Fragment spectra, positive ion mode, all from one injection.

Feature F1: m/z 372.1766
116.071 5 C5H10NO2+
129.066 6 C5H9N2O2+
130.050 5 C5H8NO3+
132.102 100 C6H14NO2+
167.082 8 C8H11N2O2+
195.077 28 C9H11N2O3+
197.129 5 C10H17N2O2+
213.087 25 C9H13N2O4+
213.124 4 C10H17N2O3+
223.072 4 C10H11N2O4+
227.082 6 C13H11N2O2+
241.082 27 C10H13N2O5+
243.134 15 C11H19N2O4+
319.093 7
337.104 4
Ion C16H26N3O7+, likely [M+H]+ of C16H25N3O7; structure open. Retention time: 2.3 min.
Candidates, with the chance of each: Glu-Glu-Ile, CCC(C)C(NC(=O)C(CCC(=O)O)NC(=O)C(N)CCC(=O)O)C(=O)O as [M+H-H2O]+ 5% | Glu-Glu-Leu, CC(C)CC(NC(=O)C(CCC(=O)O)NC(=O)C(N)CCC(=O)O)C(=O)O as [M+H-H2O]+ 4% | CCC(C)C(NC(=O)C(CCC(=O)O)NC(=O)C1CCC(=O)N1)C(=O)O as [M+H]+ (in silico) 4% | not listed 87%

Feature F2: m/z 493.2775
112.076 3 C6H10NO+
112.087 1 C5H10N3+
116.071 1 C5H10NO2+
120.081 1 C8H10N+
129.102 2 C6H13N2O+
140.082 2 C6H10N3O+
155.118 4 C8H15N2O+
183.113 1 C9H15N2O2+
199.119 5 C8H15N4O2+
201.103 2 C12H13N2O+
231.113 4 C13H15N2O2+
251.176 6 C14H23N2O2+
259.108 7 C14H15N2O3+
263.139 1 C14H19N2O3+
268.202 1 C14H26N3O2+
275.139 1 C15H19N2O3+
277.166 2 C14H21N4O2+
299.150 4
327.146 1
330.145 5 C17H20N3O4+
336.192 1 C17H26N3O4+
345.156 3 C17H21N4O4+
358.140 3
362.183 2 C17H24N5O4+
380.193 13 C17H26N5O5+
381.197 2
390.203 5 C20H28N3O5+
432.224 1 C21H30N5O5+ (loss of C2H7NO)
448.277 1
449.278 2
458.240 9 C23H32N5O5+ (loss of H2O + NH3)
459.245 2
475.221 2
475.267 5 C23H35N6O5+ (loss of H2O)
476.249 3
493.277 100 C23H37N6O6+ (precursor)
Ion C23H37N6O6+, likely [M+H]+ of C23H36N6O6; structure open. Retention time: 2.3 min.

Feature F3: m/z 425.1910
110.071 5
116.071 13 C5H10NO2+
120.081 5 C8H10N+
136.076 25 C8H10NO+
156.077 11
213.124 5 C10H17N2O3+
249.160 25 C14H21N2O2+
250.164 7
261.145 4 C11H21N2O5+
263.139 19 C14H19N2O3+
264.123 7 C14H18NO4+
277.156 4 C15H21N2O3+
341.150 48 C19H21N2O4+ (loss of CH8O4)
342.154 6
371.161 5 C20H23N2O5+ (loss of 3 H2O)
389.171 100 C20H25N2O6+ (loss of 2 H2O)
390.174 16
407.182 12 C20H27N2O7+ (loss of H2O)
Ion C20H29N2O8+, likely [M+H]+ of C20H28N2O8; structure open. Retention time: 2.1 min.
Candidates for C20H28N2O8 [M+H]+, with the chance of each: O=C(O)C(Cc1ccccc1)NC(=O)C1CCCN1CC(=O)C(O)C(O)C(O)CO (in silico) 7% | O=C(O)C(Cc1ccccc1)NC(=O)C1CCCN1CC1(O)OC(CO)C(O)C1O (in silico) 6% | not listed 87%

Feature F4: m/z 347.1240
110.071 2
116.071 4 C5H10NO2+
120.081 3 C8H10N+
129.102 3 C6H13N2O+
130.065 4 C9H8N+
138.055 3 C7H8NO2+
155.118 4
164.071 5 C9H10NO2+
166.050 8 C8H8NO3+
182.081 10 C9H12NO3+
187.108 6
199.108 7 C9H15N2O3+
201.123 2
203.118 3 C12H15N2O+
208.061 2 C10H10NO4+
226.087 7 C14H12NO2+
231.113 3 C13H15N2O2+
240.102 5 C15H14NO2+
241.097 5 C14H13N2O2+
255.113 4 C15H15N2O2+ (loss of C2H4O4)
256.097 4 C15H14NO3+ (loss of C2H5NO3)
267.114 4 C16H15N2O2+ (loss of CH4O4)
268.097 13 C16H14NO3+ (loss of CH5NO3)
269.092 11 C15H13N2O3+ (loss of C2H6O3)
283.108 5 C16H15N2O3+ (loss of CH2O2 + H2O)
284.092 13 C16H14NO4+ (loss of CH5NO2)
286.107 10 C16H16NO4+ (loss of CH3NO2)
287.103 20 C15H15N2O4+ (loss of C2H4O2)
301.118 18 C16H17N2O4+ (loss of CH2O2)
302.103 3 C16H16NO5+ (loss of CH3NO)
311.103 7 C17H15N2O4+ (loss of 2 H2O)
312.088 4
319.129 7 C16H19N2O5+ (loss of CO)
328.202 3
329.113 7 C17H17N2O5+ (loss of H2O)
347.124 100 C17H19N2O6+ (precursor)
Ion C17H19N2O6+, likely [M+H]+ of C17H18N2O6; structure open. Retention time: 2.3 min.

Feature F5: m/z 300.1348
116.071 6 C5H10NO2+
139.087 7 C7H11N2O+
141.102 11 C7H13N2O+
155.082 13 C7H11N2O2+
157.076 9 C10H9N2+
167.082 13 C8H11N2O2+
169.097 10 C8H13N2O2+
172.006 6
175.087 17 C10H11N2O+
179.082 5 C9H11N2O2+
229.155 33
254.129 17 C15H16N3O+ (loss of CH2O2)
282.124 100 C16H16N3O2+ (loss of H2O)
283.127 8
300.135 48 C16H18N3O3+ (precursor)
Ion C16H18N3O3+, likely [M+H]+ of C16H17N3O3; structure open. Retention time: 2.3 min.
Candidates for C16H17N3O3 [M+H]+, with the chance of each: O=C1C2CC3(O)c4ccccc4NC3N2C(=O)C2CCCN12 45% | O=C1NC(CC23OC2Nc2ccccc23)C(=O)N2CCCC12 (in silico) 3% | not listed 52%

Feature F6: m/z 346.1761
112.076 9 C6H10NO+
120.081 40 C8H10N+
132.081 49 C9H10N+
132.102 8 C6H14NO2+
185.165 4
187.108 100 C8H15N2O3+
188.111 5
199.108 7 C9H15N2O3+
201.125 15
201.139 100 C13H17N2+
202.142 9
215.103 16 C9H15N2O4+
229.134 47 C14H17N2O+
230.137 4
249.124 78 C13H17N2O3+ (loss of C5H7NO)
250.127 7
257.129 49 C15H17N2O2+ (loss of C3H7NO2)
258.133 5
305.150 11 C16H21N2O4+ (loss of C2H3N)
346.176 36 C18H24N3O4+ (precursor)
Best ion formula, uncertain: C18H24N3O4+. Another ion of the same compound would help confirm this. Retention time: 2.1 min.

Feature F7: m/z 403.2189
103.039 4 C4H7O3+
116.071 11 C5H10NO2+
127.050 7 C5H7N2O2+
128.071 5 C6H10NO2+
129.102 16 C6H13N2O+
130.065 5 C9H8N+
132.102 25 C6H14NO2+
145.061 10 C5H9N2O3+
145.133 6 C7H17N2O+
157.097 5 C7H13N2O2+
173.056 40 C6H9N2O4+
175.108 6 C7H15N2O3+
197.092 5 C9H13N2O3+
197.128 7 C10H17N2O2+
201.124 28 C9H17N2O3+
202.127 6
226.119 46 C10H16N3O3+
227.103 51 C10H15N2O4+
229.118 6 C10H17N2O4+
231.171 38 C11H23N2O3+
239.176 4 C13H23N2O2+
243.134 7 C11H19N2O4+
244.129 100 C10H18N3O4+
245.133 5
259.166 6 C12H23N2O4+
272.124 46 C11H18N3O5+
273.127 4
288.204 8
316.130 12
335.069 28
357.214 5 C16H29N4O5+ (loss of CH2O2)
363.063 5
Ion C17H31N4O7+, likely [M+H]+ of C17H30N4O7; structure open. Retention time: 2.2 min.
Candidates for C17H30N4O7 [M+H]+, with the chance of each: CCC(C)C(NC(=O)C(NC(=O)CNC(=O)C(N)CC(=O)O)C(C)C)C(=O)O (in silico) 5% | CC(C)CC(NC(=O)C(NC(=O)CNC(=O)C(N)CC(=O)O)C(C)C)C(=O)O (in silico) 4% | CCC(C)C(NC(=O)C(NC(=O)C(CC(=O)O)NC(=O)CN)C(C)C)C(=O)O (in silico) 3% | CC(C)CC(NC(=O)C(NC(=O)C(CC(=O)O)NC(=O)CN)C(C)C)C(=O)O (in silico) 3% | not listed 85%

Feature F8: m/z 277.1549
107.049 15 C7H7O+
136.076 100 C8H10NO+
137.079 5
171.113 21 C8H15N2O2+
204.138 9 C13H18NO+ (loss of C2H3NO2)
232.133 10 C14H18NO2+ (loss of CH3NO)
249.160 28 C14H21N2O2+ (loss of CO)
277.155 49 C15H21N2O3+ (precursor)
Composition C15H21N2O3+; not identified further. Likely class: Carboxylic acids and derivatives. Retention time: 2.2 min.

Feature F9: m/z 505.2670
132.102 19 C6H14NO2+
136.076 11 C8H10NO+
197.129 41 C10H17N2O2+
225.124 6 C11H17N2O3+
235.144 10 C13H19N2O2+
243.134 50 C11H19N2O4+
263.139 100 C14H19N2O3+
264.143 7
Composition C25H37N4O7+; not identified further. Retention time: 2.2 min.

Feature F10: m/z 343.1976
114.066 1 C4H8N3O+
115.087 1 C5H11N2O+
116.071 5 C5H10NO2+
128.107 1 C7H14NO+
129.102 1 C6H13N2O+
132.102 1 C6H14NO2+
133.086 1 C6H13O3+
178.123 1 C11H16NO+
184.108 1 C8H14N3O2+
199.144 2 C10H19N2O2+
201.124 2 C9H17N2O3+
204.102 1 C12H14NO2+
208.145 1 C11H18N3O+
209.128 2 C11H17N2O2+
221.129 4 C12H17N2O2+
222.112 2 C12H16NO3+
226.155 1 C11H20N3O2+
228.171 7 C11H22N3O2+
229.155 1 C11H21N2O3+
230.113 1 C9H16N3O4+
237.160 1 C13H21N2O2+
239.139 1 C12H19N2O3+
246.074 2
254.150 14 C12H20N3O3+ (loss of C3H7NO2)
255.134 2 C12H19N2O4+ (loss of C3H8N2O)
263.139 1 C14H19N2O3+ (loss of CH8N2O2)
270.077 1
272.161 11 C12H22N3O4+ (loss of C3H5NO)
297.193 1 C14H25N4O3+ (loss of CH2O2)
298.071 2
299.160 1 C14H23N2O5+ (loss of CH4N2)
316.082 2
325.187 13 C15H25N4O4+ (loss of H2O)
326.066 4
326.190 2
343.198 100 C15H27N4O5+ (precursor)
Best ion formula, uncertain: C15H27N4O5+. Retention time: 2.1 min.

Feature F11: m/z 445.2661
114.091 9 C6H12NO+
128.107 12 C7H14NO+
145.134 100 C7H17N2O+
146.137 5
155.118 32 C8H15N2O+
213.124 4 C10H17N2O3+
229.155 14 C11H21N2O3+
241.118 5 C11H17N2O4+
255.134 32 C12H19N2O4+
265.119 14
273.145 30 C12H21N2O5+
283.129 5 C13H19N2O5+
301.140 20 C13H21N2O6+
350.208 9 C18H28N3O4+ (loss of C2H9NO3)
367.234 11 C18H31N4O4+ (loss of C2H6O3)
368.218 9 C18H30N3O5+ (loss of C2H7NO2)
385.245 7 C18H33N4O5+ (loss of C2H4O2)
409.245 20 C20H33N4O5+ (loss of 2 H2O)
427.256 43 C20H35N4O6+ (loss of H2O)
428.259 6
445.267 5 C20H37N4O7+ (precursor)
Ion C20H37N4O7+, likely [M+H]+ of C20H36N4O7; structure open. Retention time: 2.1 min.

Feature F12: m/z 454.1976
136.076 46 C8H10NO+
148.076 34 C9H10NO+
167.154 6 C10H19N2+
194.081 6 C10H12NO3+
195.149 6 C11H19N2O+
217.134 100 C13H17N2O+
218.137 10
223.144 24 C12H19N2O2+
245.129 57 C14H17N2O2+
246.132 6
273.124 47 C15H17N2O3+
274.127 5
357.145 49 C19H21N2O5+ (loss of C5H7NO)
358.148 8
454.198 15 C24H28N3O6+ (precursor)
Ion C24H28N3O6+, likely [M+H]+ of C24H27N3O6; structure open. Likely class: Carboxylic acids and derivatives. Retention time: 2.1 min.

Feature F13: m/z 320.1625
104.053 13 C4H10NS+
114.055 5 C5H8NO2+
172.116 27 C9H18NS+
175.087 6 C10H11N2O+
189.124 13 C8H17N2O3+
191.085 19 C7H15N2O2S+
217.137 100 C10H21N2OS+
218.141 6
221.092 17
245.132 5 C11H21N2O2S+ (loss of C2H5NO2)
275.139 8
303.137 10 C13H23N2O4S+ (loss of NH3)
Ion C13H26N3O4S+, likely [M+H]+ of C13H25N3O4S; structure open. Likely class: Carboxylic acids and derivatives. Retention time: 2.3 min.
Candidates for C13H25N3O4S [M+H]+, with the chance of each: Met-Leu-Gly, CSCCC(N)C(=O)NC(CC(C)C)C(=O)NCC(=O)O 11% | Met-Ile-Gly, CCC(C)C(NC(=O)C(N)CCSC)C(=O)NCC(=O)O 8% | not listed 81%

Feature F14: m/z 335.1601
112.076 11 C6H10NO+
142.086 100 C7H12NO2+
152.071 42 C8H10NO2+
192.102 5 C11H14NO2+
229.155 9
238.108 27 C12H16NO4+ (loss of C5H7NO)
263.139 9 C14H19N2O3+ (loss of C3H4O2)
305.150 13 C16H21N2O4+ (loss of CH2O)
317.150 41 C17H21N2O4+ (loss of H2O)
318.153 4
335.160 79 C17H23N2O5+ (precursor)
Ion C17H23N2O5+, likely [M+H]+ of C17H22N2O5; structure open. Likely class: Carboxylic acids and derivatives. Retention time: 2.1 min.

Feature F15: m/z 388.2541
133.086 100 C6H13O3+
177.112 30 C8H17O4+
221.139 4
283.176 4 C12H27O7+
327.202 6 C14H31O8+ (loss of C2H7NO)
371.228 20 C16H35O9+ (loss of NH3)
C16H34O9, seen as [M+NH4]+; assigned to Octaethylene glycol, OCCOCCOCCOCCOCCOCCOCCOCCO. Likely class: Organooxygen compounds. Retention time: 2.2 min.
Candidates for C16H34O9 [M+NH4]+, with the chance of each: Octaethylene glycol, OCCOCCOCCOCCOCCOCCOCCOCCO 91% | not listed 9%

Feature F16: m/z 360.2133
118.086 26 C5H12NO2+
126.092 7 C7H12NO+
129.102 6 C6H13N2O+
130.050 6 C5H8NO3+
130.065 6 C9H8N+
132.102 13 C6H14NO2+
148.061 16 C5H10NO4+
158.097 100 C11H12N+
159.100 8
168.081 7 C12H10N+
170.060 4 C11H8NO+
170.097 7 C12H12N+
183.113 9 C9H15N2O2+
184.076 7 C12H10NO+
185.056 17 C7H9N2O4+
185.107 15 C12H13N2+
185.165 70 C10H21N2O+
196.076 8 C13H10NO+
197.129 27 C10H17N2O2+
201.124 14 C9H17N2O3+
203.066 7 C7H11N2O5+
213.160 24 C11H21N2O2+
215.139 40 C10H19N2O3+
225.123 4 C11H17N2O3+
247.129 13 C10H19N2O5+
285.106 4
343.096 5
343.129 27
Ion C16H30N3O6+, likely [M+H]+ of C16H29N3O6; structure open. Retention time: 2.1 min.

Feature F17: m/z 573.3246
129.102 5
140.071 5 C7H10NO2+
154.086 7 C8H12NO2+
169.098 5 C8H13N2O2+
173.092 4
187.108 100 C8H15N2O3+
201.124 48 C9H17N2O3+
269.114 8 C12H17N2O5+
283.129 7 C13H19N2O5+
373.209 19 C16H29N4O6+
387.224 54 C17H31N4O6+
388.228 8
573.323 7 C25H45N6O9+ (precursor)
C25H44N6O9, [M+H]+: 1,11,21-trihydroxy-1,6,11,16,21,26-hexazacyclohentriacontane-2,5,12,15,22,25-hexone or an isomer (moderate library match). O=C1CCC(=O)N(O)CCCCCNC(=O)CCC(=O)N(O)CCCCNC(=O)CCC(=O)N(O)CCCCN1. Retention time: 2.2 min.

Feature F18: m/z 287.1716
112.087 12 C5H10N3+
114.066 5 C4H8N3O+
115.087 2 C5H11N2O+
116.071 5 C5H10NO2+
127.087 4 C6H11N2O+
128.071 2 C6H10NO2+
128.107 1 C7H14NO+
129.114 1 C5H13N4+
130.065 1 C9H8N+
132.066 5 C5H10NO3+
152.046 6 C6H6N3O2+
155.082 4 C7H11N2O2+
156.077 1 C6H10N3O2+
158.092 3 C6H12N3O2+
158.097 2 C11H12N+
174.087 5 C6H12N3O3+
175.119 5 C6H15N4O2+
181.134 1 C10H17N2O+
184.133 4 C10H18NO2+
185.165 1 C10H21N2O+
200.128 2 C10H18NO3+ (loss of C2H5N3O)
227.139 7 C11H19N2O3+ (loss of CH4N2O)
228.123 10 C11H18NO4+ (loss of CH5N3)
229.155 2 C11H21N2O3+ (loss of CH2N2O)
241.134 3
242.150 1 C11H20N3O3+ (loss of CH3NO)
243.182 2 C11H23N4O2+ (loss of CO2)
244.097 3
245.149 1 C11H21N2O4+ (loss of CH2N2)
246.074 3
252.134 3 C12H18N3O3+ (loss of H2O + NH3)
259.176 1 C11H23N4O3+ (loss of CO)
269.103 6
269.162 1 C12H21N4O3+ (loss of H2O)
270.145 2 C12H20N3O4+ (loss of NH3)
287.172 100 C12H23N4O4+ (precursor)
Composition C12H23N4O4+; not identified further. Likely class: Carboxylic acids and derivatives. Possibly formed in the source. Retention time: 2.1 min.

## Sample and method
Organism or sample type: Flavobacterium sp. GV069
Acquired on: Q Exactive
Medium: R2A
Strain: Flavobacterium sp. GV069
Material: culture supernatant
Method: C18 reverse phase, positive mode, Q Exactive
Extract: methanol-water (1:1)
Dataset: Populus trees 153 microbial isolates
